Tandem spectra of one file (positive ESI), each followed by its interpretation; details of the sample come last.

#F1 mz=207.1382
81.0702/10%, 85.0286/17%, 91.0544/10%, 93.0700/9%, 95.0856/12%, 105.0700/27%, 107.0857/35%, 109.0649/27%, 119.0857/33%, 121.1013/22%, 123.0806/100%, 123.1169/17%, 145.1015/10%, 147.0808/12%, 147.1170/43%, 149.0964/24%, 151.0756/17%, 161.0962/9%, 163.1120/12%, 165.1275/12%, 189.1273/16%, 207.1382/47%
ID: Composition C13H19O2+; not identified further. It comes off at 4.8 min.
Fragment ions: 207.1382 C13H19O2+ (precursor) | 189.1273 C13H17O+ (loss of H2O) | 165.1275 C11H17O+ (loss of C2H2O) | 163.1120 C11H15O+ (loss of C2H4O) | 161.0962 C11H13O+ (loss of C2H6O) | 151.0756 C9H11O2+ (loss of C4H8) | 149.0964 C10H13O+ (loss of C3H6O) | 147.1170 C11H15+ (loss of C2H4O2) | 147.0808 C10H11O+ (loss of C3H8O) | 145.1015 C11H13+ (loss of C2H6O2) | 123.1169 C9H15+ (loss of C4H4O2) | 123.0806 C8H11O+ (loss of C5H8O) | 121.1013 C9H13+ (loss of C4H6O2) | 119.0857 C9H11+ (loss of C4H8O2) | 109.0649 C7H9O+ (loss of C6H10O) | 107.0857 C8H11+ | 105.0700 C8H9+ | 95.0856 C7H11+ | 93.0700 C7H9+ | 91.0544 C7H7+ | 85.0286 C4H5O2+ | 81.0702 C6H9+

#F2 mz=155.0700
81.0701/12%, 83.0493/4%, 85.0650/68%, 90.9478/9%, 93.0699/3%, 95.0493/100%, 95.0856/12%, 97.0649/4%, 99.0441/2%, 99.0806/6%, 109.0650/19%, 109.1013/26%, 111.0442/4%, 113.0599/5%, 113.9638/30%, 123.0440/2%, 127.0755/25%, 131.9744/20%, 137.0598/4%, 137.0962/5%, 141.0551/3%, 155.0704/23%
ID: Composition C8H11O3+; not identified further. It comes off at 4.8 min.
Fragment ions: 155.0704 C8H11O3+ (precursor) | 137.0598 C8H9O2+ (loss of H2O) | 127.0755 C7H11O2+ (loss of CO) | 113.0599 C6H9O2+ (loss of C2H2O) | 111.0442 C6H7O2+ (loss of C2H4O) | 109.0650 C7H9O+ (loss of CH2O2) | 99.0806 C6H11O+ (loss of C2O2) | 97.0649 C6H9O+ (loss of C2H2O2) | 95.0493 C6H7O+ (loss of C2H4O2) | 85.0650 C5H9O+ (loss of C3H2O2) | 81.0701 C6H9+ (loss of C2H2O3)

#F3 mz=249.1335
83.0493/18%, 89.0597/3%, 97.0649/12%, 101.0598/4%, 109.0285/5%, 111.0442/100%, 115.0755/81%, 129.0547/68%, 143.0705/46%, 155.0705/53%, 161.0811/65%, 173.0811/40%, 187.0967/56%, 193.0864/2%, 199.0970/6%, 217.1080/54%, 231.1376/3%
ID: Likely formula C11H20O6 ([M+H]+, ion C11H21O6+). It comes off at 4.8 min.
Fragment ions: 217.1080 C10H17O5+ (loss of CH4O) | 199.0970 C10H15O4+ (loss of CH6O2) | 187.0967 C9H15O4+ (loss of C2H6O2) | 173.0811 C8H13O4+ (loss of C3H8O2) | 161.0811 C7H13O4+ (loss of C4H8O2) | 155.0705 C8H11O3+ (loss of C3H10O3) | 143.0705 C7H11O3+ | 129.0547 C6H9O3+ | 115.0755 C6H11O2+ | 111.0442 C6H7O2+ | 109.0285 C6H5O2+ | 101.0598 C5H9O2+ | 97.0649 C6H9O+ | 83.0493 C5H7O+
Structure candidates for C11H20O6 [M+H]+, most likely first: 6-O-[2-(2-hydroxyethoxy)ethyl] 1-O-methyl hexanedioate, COC(=O)CCCCC(=O)OCCOCCO (in silico): 0.13 | O=C(O)CCCCCC(=O)OCCOCCO (in silico): 0.04 | something else: 0.83

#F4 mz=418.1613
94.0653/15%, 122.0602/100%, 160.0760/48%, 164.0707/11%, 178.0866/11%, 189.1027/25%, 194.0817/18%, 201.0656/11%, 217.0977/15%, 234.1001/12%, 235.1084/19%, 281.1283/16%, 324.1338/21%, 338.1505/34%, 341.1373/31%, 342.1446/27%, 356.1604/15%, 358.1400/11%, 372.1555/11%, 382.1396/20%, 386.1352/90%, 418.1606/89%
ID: Likely formula C20H23N3O7 ([M+H]+, ion C20H24N3O7+). It comes off at 4.9 min.
Fragment ions: 418.1606 C20H24N3O7+ (precursor) | 386.1352 C19H20N3O6+ (loss of CH4O) | 382.1396 C20H20N3O5+ (loss of 2 H2O) | 372.1555 C19H22N3O5+ (loss of CH2O2) | 358.1400 C18H20N3O5+ (loss of C2H4O2) | 356.1604 C19H22N3O4+ (loss of CH2O3) | 342.1446 C18H20N3O4+ (loss of C2H4O3) | 341.1373 C18H19N3O4+• | 338.1505 C19H20N3O3+ (loss of CH4O4) | 324.1338 C18H18N3O3+ (loss of C2H6O4) | 281.1283 C17H17N2O2+ | 235.1084 C12H15N2O3+ | 234.1001 C12H14N2O3+• | 217.0977 C12H13N2O2+ | 201.0656 C11H9N2O2+ | 194.0817 C10H12NO3+ | 189.1027 C11H13N2O+ | 178.0866 C10H12NO2+ | 164.0707 C9H10NO2+ | 160.0760 C10H10NO+ | 122.0602 C7H8NO+ | 94.0653 C6H8N+

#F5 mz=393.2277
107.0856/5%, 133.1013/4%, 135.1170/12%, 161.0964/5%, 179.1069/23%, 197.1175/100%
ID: Composition C22H33O6+; not identified further. It comes off at 4.9 min.
Fragment ions: 197.1175 C11H17O3+ | 179.1069 C11H15O2+ | 161.0964 C11H13O+ | 135.1170 C10H15+ | 107.0856 C8H11+

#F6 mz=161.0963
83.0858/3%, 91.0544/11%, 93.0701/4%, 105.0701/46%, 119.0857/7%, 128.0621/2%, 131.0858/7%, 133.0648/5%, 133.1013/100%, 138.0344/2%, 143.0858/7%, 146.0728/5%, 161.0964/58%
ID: Composition C11H13O+; not identified further. Possibly formed in the source. It comes off at 4.9 min.
Fragment ions: 161.0964 C11H13O+ (precursor) | 143.0858 C11H11+ (loss of H2O) | 133.1013 C10H13+ (loss of CO) | 133.0648 C9H9O+ (loss of C2H4) | 131.0858 C10H11+ (loss of CH2O) | 119.0857 C9H11+ (loss of C2H2O) | 105.0701 C8H9+ (loss of C3H4O) | 91.0544 C7H7+ (loss of C4H6O)

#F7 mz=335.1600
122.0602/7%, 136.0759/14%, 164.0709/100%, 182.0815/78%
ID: Composition C17H23N2O5+; not identified further. It comes off at 5.0 min.
Fragment ions: 182.0815 C9H12NO3+ | 164.0709 C9H10NO2+ | 136.0759 C8H10NO+ | 122.0602 C7H8NO+
Structure candidates for C17H22N2O5 [M+H]+, most likely first: CC(=O)c1c(C)[nH]c(C(=O)N2CC3COCCC3(C(=O)O)C2)c1C: 0.34 | something else: 0.66

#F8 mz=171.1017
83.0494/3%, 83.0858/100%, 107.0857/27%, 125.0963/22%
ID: Composition C9H15O3+; not identified further. Class: Lactones. It comes off at 5.0 min.
Fragment ions: 125.0963 C8H13O+ (loss of CH2O2) | 107.0857 C8H11+ (loss of CH2O2 + H2O) | 83.0858 C6H11+ (loss of C3H4O3)

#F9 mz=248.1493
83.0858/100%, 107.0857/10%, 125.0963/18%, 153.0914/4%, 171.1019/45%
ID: Likely formula C11H18O5 ([M+NH4]+, ion C11H22NO5+). It comes off at 5.0 min.
Fragment ions: 171.1019 C9H15O3+ (loss of C2H7NO2) | 153.0914 C9H13O2+ (loss of C2H9NO3) | 125.0963 C8H13O+ | 107.0857 C8H11+ | 83.0858 C6H11+

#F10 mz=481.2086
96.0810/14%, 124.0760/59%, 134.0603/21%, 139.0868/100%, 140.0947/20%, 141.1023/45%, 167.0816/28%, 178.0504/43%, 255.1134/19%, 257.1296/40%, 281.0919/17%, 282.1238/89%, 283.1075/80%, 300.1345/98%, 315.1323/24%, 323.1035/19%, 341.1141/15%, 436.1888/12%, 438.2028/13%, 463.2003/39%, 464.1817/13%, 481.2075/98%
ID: Likely formula C25H28N4O6 ([M+H]+, ion C25H29N4O6+). Class: Tetrapyrroles and derivatives. It comes off at 5.1 min.
Fragment ions: 481.2075 C25H29N4O6+ (precursor) | 464.1817 C25H26N3O6+ (loss of NH3) | 438.2028 C24H28N3O5+ (loss of HNCO) | 341.1141 C18H17N2O5+ | 323.1035 C18H15N2O4+ | 300.1345 C16H18N3O3+ | 283.1075 C16H15N2O3+ | 282.1238 C16H16N3O2+ | 281.0919 C16H13N2O3+ | 257.1296 C15H17N2O2+ | 255.1134 C15H15N2O2+ | 178.0504 C9H8NO3+ | 167.0816 C8H11N2O2+ | 141.1023 C7H13N2O+ | 139.0868 C7H11N2O+ | 134.0603 C8H8NO+ | 124.0760 C7H10NO+ | 96.0810 C6H10N+

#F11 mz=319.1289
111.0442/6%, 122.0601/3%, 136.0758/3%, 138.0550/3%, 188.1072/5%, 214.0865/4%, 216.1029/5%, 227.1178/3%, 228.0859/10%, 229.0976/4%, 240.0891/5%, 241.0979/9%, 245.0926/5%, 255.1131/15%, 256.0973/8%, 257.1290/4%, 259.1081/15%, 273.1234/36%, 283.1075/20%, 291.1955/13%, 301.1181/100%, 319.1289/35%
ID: Likely formula C16H18N2O5 ([M+H]+, ion C16H19N2O5+). It comes off at 5.1 min.
Fragment ions: 319.1289 C16H19N2O5+ (precursor) | 301.1181 C16H17N2O4+ (loss of H2O) | 283.1075 C16H15N2O3+ (loss of 2 H2O) | 273.1234 C15H17N2O3+ (loss of CH2O2) | 259.1081 C14H15N2O3+ (loss of C2H4O2) | 256.0973 C15H14NO3+ (loss of CH5NO2) | 255.1131 C15H15N2O2+ (loss of CH2O2 + H2O) | 245.0926 C13H13N2O3+ (loss of C3H6O2) | 241.0979 C14H13N2O2+ (loss of C2H6O3) | 229.0976 C13H13N2O2+ (loss of C3H6O3) | 216.1029 C13H14NO2+ | 214.0865 C13H12NO2+ | 188.1072 C12H14NO+ | 111.0442 C6H7O2+

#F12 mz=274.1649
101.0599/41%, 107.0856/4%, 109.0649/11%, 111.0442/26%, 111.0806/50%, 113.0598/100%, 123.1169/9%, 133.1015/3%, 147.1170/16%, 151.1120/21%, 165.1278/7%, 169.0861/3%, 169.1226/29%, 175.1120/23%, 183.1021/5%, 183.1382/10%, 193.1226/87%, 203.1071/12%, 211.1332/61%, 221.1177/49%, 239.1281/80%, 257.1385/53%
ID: Composition C13H24NO5+; not identified further. It comes off at 5.1 min.
Fragment ions: 257.1385 C13H21O5+ (loss of NH3) | 239.1281 C13H19O4+ (loss of H2O + NH3) | 221.1177 C13H17O3+ (loss of 2 H2O + NH3) | 211.1332 C12H19O3+ (loss of CH5NO2) | 203.1071 C13H15O2+ (loss of H9NO3) | 193.1226 C12H17O2+ (loss of CH7NO3) | 183.1382 C11H19O2+ (loss of C2H5NO3) | 183.1021 C10H15O3+ (loss of C3H9NO2) | 175.1120 C12H15O+ (loss of CH9NO4) | 169.1226 C10H17O2+ | 165.1278 C11H17O+ | 151.1120 C10H15O+ | 147.1170 C11H15+ | 123.1169 C9H15+ | 113.0598 C6H9O2+ | 111.0806 C7H11O+ | 111.0442 C6H7O2+ | 109.0649 C7H9O+ | 107.0856 C8H11+ | 101.0599 C5H9O2+

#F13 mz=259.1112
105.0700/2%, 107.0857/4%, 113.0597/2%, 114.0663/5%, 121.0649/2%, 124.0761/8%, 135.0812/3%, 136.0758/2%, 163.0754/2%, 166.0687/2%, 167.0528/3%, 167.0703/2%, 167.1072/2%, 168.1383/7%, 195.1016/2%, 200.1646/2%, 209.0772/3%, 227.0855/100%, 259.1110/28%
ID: Likely formula C11H18N2O3S ([M+H]+, ion C11H19N2O3S+). It comes off at 5.1 min.
Fragment ions: 259.1110 C11H19N2O3S+ (precursor) | 227.0855 C10H15N2O2S+ (loss of CH4O) | 168.1383 C10H18NO+ (loss of CHNO2S) | 124.0761 C7H10NO+
Structure candidates for C11H18N2O3S [M+H]+, most likely first: COC(=O)CCCCC1SCC2NC(=O)NC21: 0.17 | something else: 0.83

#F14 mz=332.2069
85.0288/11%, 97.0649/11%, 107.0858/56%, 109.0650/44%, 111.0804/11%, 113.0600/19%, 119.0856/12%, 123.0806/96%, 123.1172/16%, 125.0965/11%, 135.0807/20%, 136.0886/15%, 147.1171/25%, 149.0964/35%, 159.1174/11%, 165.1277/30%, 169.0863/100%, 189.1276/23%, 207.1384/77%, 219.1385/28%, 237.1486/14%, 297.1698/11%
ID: Composition C16H30NO6+; not identified further. It comes off at 5.1 min.
Fragment ions: 297.1698 C16H25O5+ (loss of H2O + NH3) | 237.1486 C14H21O3+ (loss of C2H9NO3) | 219.1385 C14H19O2+ | 207.1384 C13H19O2+ | 189.1276 C13H17O+ | 169.0863 C9H13O3+ | 165.1277 C11H17O+ | 159.1174 C12H15+ | 149.0964 C10H13O+ | 147.1171 C11H15+ | 136.0886 C9H12O+• | 135.0807 C9H11O+ | 125.0965 C8H13O+ | 123.1172 C9H15+ | 123.0806 C8H11O+ | 119.0856 C9H11+ | 113.0600 C6H9O2+ | 111.0804 C7H11O+ | 109.0650 C7H9O+ | 107.0858 C8H11+ | 97.0649 C6H9O+ | 85.0288 C4H5O2+

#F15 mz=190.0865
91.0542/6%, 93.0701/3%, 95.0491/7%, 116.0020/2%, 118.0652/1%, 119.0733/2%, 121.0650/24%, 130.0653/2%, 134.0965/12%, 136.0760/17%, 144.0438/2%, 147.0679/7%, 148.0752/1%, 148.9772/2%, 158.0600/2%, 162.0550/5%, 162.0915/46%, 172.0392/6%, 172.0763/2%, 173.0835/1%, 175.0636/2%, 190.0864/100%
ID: Composition C11H12NO2+; not identified further. It comes off at 5.2 min.
Fragment ions: 190.0864 C11H12NO2+ (precursor) | 162.0915 C10H12NO+ (loss of CO) | 162.0550 C9H8NO2+ (loss of C2H4) | 158.0600 C10H8NO+ (loss of CH4O) | 147.0679 C9H9NO+• | 144.0438 C9H6NO+ (loss of C2H6O) | 136.0760 C8H10NO+ (loss of C3H2O) | 134.0965 C9H12N+ (loss of C2O2) | 121.0650 C8H9O+ (loss of C3H3NO) | 95.0491 C6H7O+ (loss of C5H5NO) | 93.0701 C7H9+ (loss of C4H3NO2) | 91.0542 C7H7+ (loss of C4H5NO2)

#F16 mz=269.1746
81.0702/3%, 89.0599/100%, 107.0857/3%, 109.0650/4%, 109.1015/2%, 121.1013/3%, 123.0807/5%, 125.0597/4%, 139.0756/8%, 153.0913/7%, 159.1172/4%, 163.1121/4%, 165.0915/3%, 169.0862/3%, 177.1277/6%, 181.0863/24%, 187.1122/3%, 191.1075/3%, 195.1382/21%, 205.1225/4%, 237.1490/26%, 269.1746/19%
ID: Likely formula C15H24O4 ([M+H]+, ion C15H25O4+). It comes off at 5.2 min.
Fragment ions: 269.1746 C15H25O4+ (precursor) | 237.1490 C14H21O3+ (loss of CH4O) | 205.1225 C13H17O2+ (loss of C2H8O2) | 195.1382 C12H19O2+ (loss of C3H6O2) | 181.0863 C10H13O3+ (loss of C5H12O) | 177.1277 C12H17O+ (loss of C3H8O3) | 163.1121 C11H15O+ | 159.1172 C12H15+ | 153.0913 C9H13O2+ | 139.0756 C8H11O2+ | 123.0807 C8H11O+

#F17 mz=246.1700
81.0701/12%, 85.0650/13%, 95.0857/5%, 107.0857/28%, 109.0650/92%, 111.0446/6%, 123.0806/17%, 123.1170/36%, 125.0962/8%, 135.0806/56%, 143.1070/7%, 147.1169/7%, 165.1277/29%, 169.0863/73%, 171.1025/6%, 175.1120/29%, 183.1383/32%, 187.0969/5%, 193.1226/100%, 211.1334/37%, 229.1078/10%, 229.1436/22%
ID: Composition C12H24NO4+; not identified further. It comes off at 5.2 min.
Fragment ions: 229.1436 C12H21O4+ (loss of NH3) | 211.1334 C12H19O3+ (loss of H2O + NH3) | 193.1226 C12H17O2+ (loss of 2 H2O + NH3) | 187.0969 C9H15O4+ (loss of C3H9N) | 183.1383 C11H19O2+ (loss of CH5NO2) | 175.1120 C12H15O+ (loss of H9NO3) | 171.1025 C9H15O3+ (loss of C3H9NO) | 169.0863 C9H13O3+ (loss of C3H11NO) | 165.1277 C11H17O+ (loss of CH7NO3) | 147.1169 C11H15+ (loss of CH9NO4) | 143.1070 C8H15O2+ | 135.0806 C9H11O+ | 125.0962 C8H13O+ | 123.1170 C9H15+ | 123.0806 C8H11O+ | 111.0446 C6H7O2+ | 109.0650 C7H9O+ | 107.0857 C8H11+ | 95.0857 C7H11+ | 85.0650 C5H9O+ | 81.0701 C6H9+

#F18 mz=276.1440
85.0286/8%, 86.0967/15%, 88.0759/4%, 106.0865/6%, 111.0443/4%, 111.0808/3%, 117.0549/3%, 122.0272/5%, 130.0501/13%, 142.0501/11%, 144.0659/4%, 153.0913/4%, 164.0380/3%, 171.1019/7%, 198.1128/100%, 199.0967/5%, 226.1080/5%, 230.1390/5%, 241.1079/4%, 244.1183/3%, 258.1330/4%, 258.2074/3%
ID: Likely formula C12H21NO6 ([M+H]+, ion C12H22NO6+). Class: Carboxylic acids and derivatives. It comes off at 5.3 min.
Fragment ions: 230.1390 C11H20NO4+ (loss of CH2O2) | 226.1080 C11H16NO4+ (loss of CH6O2) | 199.0967 C10H15O4+ (loss of C2H7NO2) | 198.1128 C10H16NO3+ (loss of C2H6O3) | 171.1019 C9H15O3+ | 142.0501 C6H8NO3+ | 130.0501 C5H8NO3+ | 111.0443 C6H7O2+ | 106.0865 C4H12NO2+ | 88.0759 C4H10NO+ | 86.0967 C5H12N+ | 85.0286 C4H5O2+

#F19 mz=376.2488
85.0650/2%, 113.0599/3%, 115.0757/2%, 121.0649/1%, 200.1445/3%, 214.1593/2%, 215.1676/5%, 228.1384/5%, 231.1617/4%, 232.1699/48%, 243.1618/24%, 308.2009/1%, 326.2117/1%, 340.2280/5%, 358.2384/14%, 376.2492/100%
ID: Composition C22H34NO4+; not identified further. It comes off at 5.3 min.
Fragment ions: 376.2492 C22H34NO4+ (precursor) | 358.2384 C22H32NO3+ (loss of H2O) | 340.2280 C22H30NO2+ (loss of 2 H2O) | 243.1618 C16H21NO+• | 232.1699 C15H22NO+ | 228.1384 C15H18NO+ | 214.1593 C15H20N+ | 200.1445 C14H18N+ | 113.0599 C6H9O2+ | 85.0650 C5H9O+

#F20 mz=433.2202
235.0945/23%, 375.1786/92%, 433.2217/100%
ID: Composition C22H34NaO7+; not identified further. It comes off at 5.4 min.
Fragment ions: 433.2217 C22H34NaO7+ (precursor) | 375.1786 C19H28NaO6+ (loss of C3H6O) | 235.0945 C11H16NaO4+

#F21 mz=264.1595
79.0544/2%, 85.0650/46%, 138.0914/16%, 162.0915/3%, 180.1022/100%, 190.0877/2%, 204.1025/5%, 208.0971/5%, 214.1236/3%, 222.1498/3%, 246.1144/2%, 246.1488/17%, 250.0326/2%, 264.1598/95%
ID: Composition C15H22NO3+; not identified further. It comes off at 5.4 min.
Fragment ions: 264.1598 C15H22NO3+ (precursor) | 246.1488 C15H20NO2+ (loss of H2O) | 208.0971 C11H14NO3+ (loss of C4H8) | 204.1025 C12H14NO2+ (loss of C3H8O) | 180.1022 C10H14NO2+ (loss of C5H8O) | 138.0914 C8H12NO+ | 85.0650 C5H9O+

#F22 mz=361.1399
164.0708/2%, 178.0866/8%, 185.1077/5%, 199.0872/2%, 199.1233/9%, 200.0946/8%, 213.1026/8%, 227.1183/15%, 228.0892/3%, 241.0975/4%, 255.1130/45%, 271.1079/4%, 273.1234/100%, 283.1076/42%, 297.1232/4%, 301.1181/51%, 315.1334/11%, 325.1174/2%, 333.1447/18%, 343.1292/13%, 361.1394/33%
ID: Likely formula C18H20N2O6 ([M+H]+, ion C18H21N2O6+). It comes off at 5.4 min.
Fragment ions: 361.1394 C18H21N2O6+ (precursor) | 343.1292 C18H19N2O5+ (loss of H2O) | 333.1447 C17H21N2O5+ (loss of CO) | 315.1334 C17H19N2O4+ (loss of CH2O2) | 301.1181 C16H17N2O4+ (loss of C2H4O2) | 283.1076 C16H15N2O3+ (loss of C2H6O3) | 273.1234 C15H17N2O3+ (loss of C3H4O3) | 255.1130 C15H15N2O2+ | 241.0975 C14H13N2O2+ | 227.1183 C14H15N2O+ | 213.1026 C13H13N2O+ | 199.1233 C13H15N2+ | 185.1077 C12H13N2+ | 178.0866 C10H12NO2+
Structure candidates for C18H20N2O6 [M+H]+, most likely first: CC1=C(CCC(=O)O)C(=Cc2[nH]c(C=O)c(C)c2CCC(=O)O)NC1=O (in silico): 0.09 | Cc1c(-c2[nH]c(C=O)c(CCC(=O)O)c2C)[nH]c(C=O)c1CCC(=O)O (in silico): 0.03 | Cc1c(C=O)[nH]c(-c2[nH]c(C=O)c(C)c2CCC(=O)O)c1CCC(=O)O (in silico): 0.03 | something else: 0.85

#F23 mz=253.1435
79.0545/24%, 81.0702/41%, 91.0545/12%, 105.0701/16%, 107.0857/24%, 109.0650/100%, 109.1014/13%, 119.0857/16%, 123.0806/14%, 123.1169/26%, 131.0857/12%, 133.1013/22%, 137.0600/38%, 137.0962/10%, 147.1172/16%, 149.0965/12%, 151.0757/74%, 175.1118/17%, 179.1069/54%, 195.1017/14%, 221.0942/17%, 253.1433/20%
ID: Composition C14H21O4+; not identified further. It comes off at 5.4 min.
Fragment ions: 253.1433 C14H21O4+ (precursor) | 195.1017 C11H15O3+ (loss of C3H6O) | 179.1069 C11H15O2+ (loss of C3H6O2) | 175.1118 C12H15O+ (loss of C2H6O3) | 151.0757 C9H11O2+ | 149.0965 C10H13O+ | 147.1172 C11H15+ | 137.0962 C9H13O+ | 137.0600 C8H9O2+ | 133.1013 C10H13+ | 131.0857 C10H11+ | 123.1169 C9H15+ | 123.0806 C8H11O+ | 119.0857 C9H11+ | 109.1014 C8H13+ | 109.0650 C7H9O+ | 107.0857 C8H11+ | 105.0701 C8H9+ | 91.0545 C7H7+ | 81.0702 C6H9+ | 79.0545 C6H7+

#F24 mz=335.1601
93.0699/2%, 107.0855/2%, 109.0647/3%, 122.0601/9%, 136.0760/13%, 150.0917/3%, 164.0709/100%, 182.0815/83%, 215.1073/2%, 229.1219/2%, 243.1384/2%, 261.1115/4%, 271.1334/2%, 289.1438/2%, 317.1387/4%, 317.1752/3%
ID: Composition C17H23N2O5+; not identified further. It comes off at 5.4 min.
Fragment ions: 261.1115 C15H17O4+ (loss of C2H6N2O) | 182.0815 C9H12NO3+ | 164.0709 C9H10NO2+ | 136.0760 C8H10NO+ | 122.0601 C7H8NO+
Structure candidates for C17H22N2O5 [M+H]+, most likely first: CC(=O)c1c(C)[nH]c(C(=O)N2CC3COCCC3(C(=O)O)C2)c1C: 0.34 | something else: 0.66

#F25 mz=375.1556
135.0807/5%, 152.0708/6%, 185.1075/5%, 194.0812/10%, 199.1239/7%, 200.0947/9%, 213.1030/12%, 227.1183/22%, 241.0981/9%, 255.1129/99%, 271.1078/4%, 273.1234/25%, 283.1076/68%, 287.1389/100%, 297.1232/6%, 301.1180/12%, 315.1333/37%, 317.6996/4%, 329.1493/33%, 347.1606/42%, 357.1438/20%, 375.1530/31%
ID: Likely formula C19H22N2O6 ([M+H]+, ion C19H23N2O6+). It comes off at 5.4 min.
Fragment ions: 375.1530 C19H23N2O6+ (precursor) | 357.1438 C19H21N2O5+ (loss of H2O) | 347.1606 C18H23N2O5+ (loss of CO) | 329.1493 C18H21N2O4+ (loss of CH2O2) | 315.1333 C17H19N2O4+ (loss of C2H4O2) | 301.1180 C16H17N2O4+ (loss of C3H6O2) | 297.1232 C17H17N2O3+ (loss of C2H6O3) | 287.1389 C16H19N2O3+ (loss of C3H4O3) | 283.1076 C16H15N2O3+ (loss of C3H8O3) | 273.1234 C15H17N2O3+ | 255.1129 C15H15N2O2+ | 241.0981 C14H13N2O2+ | 227.1183 C14H15N2O+ | 213.1030 C13H13N2O+ | 199.1239 C13H15N2+ | 194.0812 C10H12NO3+ | 185.1075 C12H13N2+ | 152.0708 C8H10NO2+ | 135.0807 C9H11O+
Structure candidates for C19H22N2O6 [M+H]+, most likely first: COC(=O)CCc1c(C=O)[nH]c(C=C2NC(=O)C(CCC(=O)O)=C2C)c1C (in silico): 0.08 | Cc1c(C=O)[nH]c(Cc2[nH]c(C=O)c(C)c2CCC(=O)O)c1CCC(=O)O: 0.04 | COC(=O)CCc1c(C=C2NC(=O)C(C)=C2CCC(=O)O)[nH]c(C=O)c1C (in silico): 0.03 | COC(=O)CCC1=C(C)C(=O)NC1=Cc1[nH]c(C=O)c(C)c1CCC(=O)O (in silico): 0.03 | something else: 0.82

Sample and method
Organism or sample type: Pseudo-nitzschia hasleana
Acquired on: Q-Exactive
This injection: extract: unfiltered; material: culture dissolved organic matter
Title: Pseudonitzschia Metabolomes
Tags: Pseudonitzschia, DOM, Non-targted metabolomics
